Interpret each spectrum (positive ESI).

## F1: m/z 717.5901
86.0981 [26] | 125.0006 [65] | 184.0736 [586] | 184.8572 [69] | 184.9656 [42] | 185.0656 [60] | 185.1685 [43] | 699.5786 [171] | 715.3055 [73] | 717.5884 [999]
Lipid: SM 35:1;O2 (C40H81N2O6P, [M+H]+). RT 6.1 min.
Peak assignments: 125.0006 C2H6O4P+ | 184.0736 C5H15NO4P+ | 699.5786 C40H80N2O5P+ | 717.5884 C40H82N2O6P+ (precursor)

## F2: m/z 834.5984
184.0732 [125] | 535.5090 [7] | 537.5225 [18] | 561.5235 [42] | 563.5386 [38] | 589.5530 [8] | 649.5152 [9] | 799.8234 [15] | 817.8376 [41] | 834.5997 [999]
[M+H]+ of PC 40:6, C48H84NO8P (rule-based lipid annotation). RT 10.7 min.
Peak assignments: 184.0732 C5H15NO4P+ | 535.5090 C35H67O3+ | 537.5225 C35H69O3+ | 561.5235 C37H69O3+ | 563.5386 C37H71O3+ | 649.5152 C36H74O7P+ | 834.5997 C48H85NO8P+ (precursor)

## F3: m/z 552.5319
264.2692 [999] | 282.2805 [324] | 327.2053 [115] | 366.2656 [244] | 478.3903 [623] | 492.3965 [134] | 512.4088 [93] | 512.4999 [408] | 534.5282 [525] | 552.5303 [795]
Lipid: Cer 18:1;O2/17:0 (C35H69NO3, [M+H]+). RT 7.8 min.
Peak assignments: 264.2692 C18H34N+ | 282.2805 C18H36NO+ | 534.5282 C35H68NO2+ | 552.5303 C35H70NO3+ (precursor)

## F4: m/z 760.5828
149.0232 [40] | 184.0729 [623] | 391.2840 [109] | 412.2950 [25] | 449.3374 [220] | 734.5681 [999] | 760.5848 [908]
Fragments are those of a phosphatidylcholine. Mass fits PC 34:1, C42H82NO8P, as [M+H]+. RT 9.7 min.
Peak assignments: 149.0232 C8H5O3+ | 184.0729 C5H15NO4P+ | 391.2840 C24H39O4+ | 449.3374 C24H50O5P+ | 734.5681 C40H81NO8P+ | 760.5848 C42H83NO8P+ (precursor)

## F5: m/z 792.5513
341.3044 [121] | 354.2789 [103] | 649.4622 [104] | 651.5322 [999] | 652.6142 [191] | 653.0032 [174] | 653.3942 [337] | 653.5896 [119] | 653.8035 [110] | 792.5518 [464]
[M+H]+ of PE 40:6, C45H78NO8P (rule-based lipid annotation). RT 6.8 min.
Peak assignments: 341.3044 C21H41O3+ | 649.4622 C38H66O6P+ | 653.5896 C44H77O3+ | 792.5518 C45H79NO8P+ (precursor)

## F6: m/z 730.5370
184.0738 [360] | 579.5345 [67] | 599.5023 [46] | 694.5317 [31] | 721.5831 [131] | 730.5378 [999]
phosphatidylcholine; PC 32:2; C40H76NO8P; [M+H]+. RT 5.5 min.
Peak assignments: 184.0738 C5H15NO4P+ | 579.5345 C37H71O4+ | 599.5023 C39H67O4+ | 730.5378 C40H77NO8P+ (precursor)

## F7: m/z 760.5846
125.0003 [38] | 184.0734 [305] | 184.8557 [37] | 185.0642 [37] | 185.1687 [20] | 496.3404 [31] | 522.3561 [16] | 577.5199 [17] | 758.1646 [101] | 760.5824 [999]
PC 34:1, C42H82NO8P, [M+H]+; phosphatidylcholine by its class-specific fragments. Sum composition; the individual chains are not resolved. RT 6.5 min.
Peak assignments: 125.0003 C2H6O4P+ | 184.0734 C5H15NO4P+ | 496.3404 C24H51NO7P+ | 522.3561 C26H53NO7P+ | 577.5199 C37H69O4+ | 760.5824 C42H83NO8P+ (precursor)

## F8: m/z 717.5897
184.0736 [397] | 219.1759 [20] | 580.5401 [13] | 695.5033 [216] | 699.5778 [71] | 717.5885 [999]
SM 35:1;O2, C40H81N2O6P, [M+H]+; sphingomyelin by its class-specific fragments. RT 5.7 min.
Peak assignments: 184.0736 C5H15NO4P+ | 219.1759 C15H23O+ | 699.5778 C40H80N2O5P+ | 717.5885 C40H82N2O6P+ (precursor)

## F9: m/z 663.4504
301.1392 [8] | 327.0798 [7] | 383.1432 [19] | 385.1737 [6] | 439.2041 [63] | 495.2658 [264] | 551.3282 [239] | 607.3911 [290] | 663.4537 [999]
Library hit: Tris(2,4-di-tert-butylphenyl)phosphate; C42H63O4P; [M+H]+; CC(C)(C)c1ccc(OP(=O)(Oc2ccc(C(C)(C)C)cc2C(C)(C)C)Oc2ccc(C(C)(C)C)cc2C(C)(C)C)c(C(C)(C)C)c1. Compound class: Organic acids and derivatives / Organic phosphoric acids and derivatives. RT 11.5 min.
Peak assignments: 383.1432 C22H24O4P+ | 439.2041 C26H32O4P+ | 495.2658 C30H40O4P+ | 551.3282 C34H48O4P+ | 607.3911 C38H56O4P+ | 663.4537 C42H64O4P+ (precursor)

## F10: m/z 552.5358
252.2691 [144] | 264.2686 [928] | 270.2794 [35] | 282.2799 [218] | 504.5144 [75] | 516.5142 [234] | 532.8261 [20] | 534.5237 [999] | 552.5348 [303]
ceramide; Cer 18:1;O2/17:0; C35H69NO3; [M+H]+. RT 7.0 min.
Peak assignments: 252.2691 C17H34N+ | 264.2686 C18H34N+ | 282.2799 C18H36NO+ | 504.5144 C34H66NO+ | 516.5142 C35H66NO+ | 534.5237 C35H68NO2+ | 552.5348 C35H70NO3+ (precursor)

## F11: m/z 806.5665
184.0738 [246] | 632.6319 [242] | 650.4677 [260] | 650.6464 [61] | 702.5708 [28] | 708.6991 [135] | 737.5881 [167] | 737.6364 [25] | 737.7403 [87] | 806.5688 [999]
PC 38:6, C46H80NO8P, [M+H]+; phosphatidylcholine by its class-specific fragments. Sum composition; the individual chains are not resolved. RT 8.9 min.
Peak assignments: 184.0738 C5H15NO4P+ | 806.5688 C46H81NO8P+ (precursor)

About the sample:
Organism or sample type: Mus musculus
Sample: method: QTOF positive mode; material: retinal tissue; sex: male; time: 1 year old
Project: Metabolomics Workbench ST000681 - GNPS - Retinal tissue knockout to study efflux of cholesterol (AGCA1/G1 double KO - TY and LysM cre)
